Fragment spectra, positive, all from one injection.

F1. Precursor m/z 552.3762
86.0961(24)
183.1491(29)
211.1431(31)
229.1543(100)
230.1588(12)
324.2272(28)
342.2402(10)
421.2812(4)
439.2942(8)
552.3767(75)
Fragments: 324.2272 C17H30N3O3+, 229.1543 C11H21N2O3+, 211.1431 C11H19N2O2+, 183.1491 C10H19N2O+. C28H50N5O6+; most likely C28H49N5O6 as [M+H]+. No structure assigned. Class: Carboxylic acids and derivatives. (p = 0.98). Retention time: 2.8 min.
Candidates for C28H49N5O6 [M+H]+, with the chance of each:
CC(C)CC(N)C(=O)N1CCCC1C(=O)NC(CC(C)C)C(=O)N1CCCC1C(=O)NC(CC(C)C)C(=O)O (33%)
CCC(C)C(N)C(=O)N1CCCC1C(=O)NC(C(=O)N1CCCC1C(=O)NC(C(=O)O)C(C)CC)C(C)CC (in silico) (10%)
other (57%)

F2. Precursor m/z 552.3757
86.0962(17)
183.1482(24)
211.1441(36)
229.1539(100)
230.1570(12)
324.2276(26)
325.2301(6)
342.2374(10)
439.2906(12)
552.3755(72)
Fragments: 324.2276 C17H30N3O3+, 229.1539 C11H21N2O3+, 211.1441 C11H19N2O2+, 183.1482 C10H19N2O+. C28H50N5O6+; most likely C28H49N5O6 as [M+H]+. No structure assigned. Class: Carboxylic acids and derivatives. (p = 0.98). Retention time: 2.8 min.
Candidates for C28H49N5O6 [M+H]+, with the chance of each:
CC(C)CC(N)C(=O)N1CCCC1C(=O)NC(CC(C)C)C(=O)N1CCCC1C(=O)NC(CC(C)C)C(=O)O (33%)
CCC(C)C(N)C(=O)N1CCCC1C(=O)NC(C(=O)N1CCCC1C(=O)NC(C(=O)O)C(C)CC)C(C)CC (in silico) (10%)
other (57%)

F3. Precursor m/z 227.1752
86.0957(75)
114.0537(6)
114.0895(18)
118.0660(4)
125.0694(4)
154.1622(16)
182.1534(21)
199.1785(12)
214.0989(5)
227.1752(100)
Main product ions: 199.1785 C11H23N2O+, 182.1534 C11H20NO+, 114.0537 C5H8NO2+, 86.0957 C5H12N+. C12H23N2O2+; most likely C12H22N2O2 as [M+H]+. No structure assigned. (p = 0.95). Retention time: 2.8 min.
Candidates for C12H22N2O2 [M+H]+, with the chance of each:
Cyclo(L-leucyl-leucyl), CC(C)CC1NC(=O)C(CC(C)C)NC1=O (51%)
Cyclo-(Leu-Ile), CCC(C)C1N=C(O)C(CC(C)C)N=C1O (4%)
other (45%)

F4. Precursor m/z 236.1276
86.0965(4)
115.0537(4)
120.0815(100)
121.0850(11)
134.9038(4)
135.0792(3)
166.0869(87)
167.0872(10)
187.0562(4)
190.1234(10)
Fragment formulas: 190.1234 C12H16NO+, 166.0869 C9H12NO2+. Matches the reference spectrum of Phe-C4:0. Formula C13H17NO3, ion [M+H]+, structure CCCC(=O)NC(Cc1ccccc1)C(=O)O. Retention time: 2.9 min.

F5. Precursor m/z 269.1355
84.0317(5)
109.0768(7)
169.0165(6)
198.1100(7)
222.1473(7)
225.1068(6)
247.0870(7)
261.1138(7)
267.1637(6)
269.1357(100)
Unassigned. Retention time: 2.9 min.

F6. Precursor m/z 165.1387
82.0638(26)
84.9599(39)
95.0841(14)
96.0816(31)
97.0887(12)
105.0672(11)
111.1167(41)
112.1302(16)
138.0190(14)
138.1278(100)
Peaks explained: 138.1278 C9H16N+, 111.1167 C8H15+, 96.0816 C6H10N+, 82.0638 C5H8N+. C10H17N2+; most likely C10H16N2 as [M+H]+. No structure assigned. (p = 0.91). Retention time: 3.3 min.
Candidates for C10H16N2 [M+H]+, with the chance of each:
2,5-diisocyano-2,4-dimethylhexane, [C-]#[N+]C(C)C(C)CC(C)(C)[N+]#[C-] (12%)
decanedinitrile, N#CCCCCCCCCC#N (7%)
1-azabicyclo[4.3.1]decane-8-carbonitrile, N#CC1CC2CCCCN(C1)C2 (5%)
2,2-dimethyloctanedinitrile, CC(C)(C#N)CCCCCC#N (4%)
other (72%)

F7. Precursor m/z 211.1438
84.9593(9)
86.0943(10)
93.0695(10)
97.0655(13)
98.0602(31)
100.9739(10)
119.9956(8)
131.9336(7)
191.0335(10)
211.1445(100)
Main product ions: 98.0602 C5H8NO+, 97.0655 C6H9O+, 93.0695 C7H9+. C11H19N2O2+; most likely C11H18N2O2 as [M+H]+. No structure assigned. (p = 0.98). Retention time: 4.9 min.
Candidates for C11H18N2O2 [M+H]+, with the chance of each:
Cyclo(proline-leucine), CC(C)CC1NC(=O)C2CCCN2C1=O (10%)
other (90%)

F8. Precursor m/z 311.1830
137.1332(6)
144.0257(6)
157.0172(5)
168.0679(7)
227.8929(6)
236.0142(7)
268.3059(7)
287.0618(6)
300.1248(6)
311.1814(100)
No annotation. Retention time: 5.0 min.

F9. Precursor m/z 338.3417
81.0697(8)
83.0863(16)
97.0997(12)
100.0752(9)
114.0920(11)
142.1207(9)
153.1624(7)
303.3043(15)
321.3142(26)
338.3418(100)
Peaks explained: 321.3142 C22H41O+, 303.3043 C22H39+, 114.0920 C6H12NO+, 100.0752 C5H10NO+, 97.0997 C7H13+, 83.0863 C6H11+. C22H44NO+; most likely C22H43NO as [M+H]+. No structure assigned. (p = 0.96). Retention time: 7.8 min.

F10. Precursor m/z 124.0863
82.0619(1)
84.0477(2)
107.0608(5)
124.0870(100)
C6H10N3+; most likely C6H9N3 as [M+H]+. No structure assigned. (p = 0.97). Retention time: 7.8 min.
Candidates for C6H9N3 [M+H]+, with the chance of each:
2-amino-4,6-dimethylpyrimidine, Cc1cc(C)nc(N)n1 (35%)
benzene-1,3,5-triamine, Nc1cc(N)cc(N)c1 (9%)
benzene-1,2,4-triamine, Nc1ccc(N)c(N)c1 (4%)
other (52%)

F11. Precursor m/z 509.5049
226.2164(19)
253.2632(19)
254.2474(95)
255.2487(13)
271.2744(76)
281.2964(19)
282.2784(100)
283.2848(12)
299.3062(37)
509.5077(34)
C32H65N2O2+; most likely C32H64N2O2 as [M+H]+. No structure assigned. (p = 0.93). Retention time: 9.3 min.
Candidates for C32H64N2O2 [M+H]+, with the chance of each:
N-[2-(tetradecanoylamino)ethyl]hexadecanamide, CCCCCCCCCCCCCCCC(=O)NCCNC(=O)CCCCCCCCCCCCC (50%)
other (50%)

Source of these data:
Study organism: Homo sapiens
Acquired on: maXis
Strain: Lactobacillus gasseri SJ-9E-US
Setting: aerobic
Extract: SPE, 100% methanol elution
Medium: reinforced clostridial medium
Material: culture supernatant
Method: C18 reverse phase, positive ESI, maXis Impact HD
Project: HMP cultures full set
MassIVE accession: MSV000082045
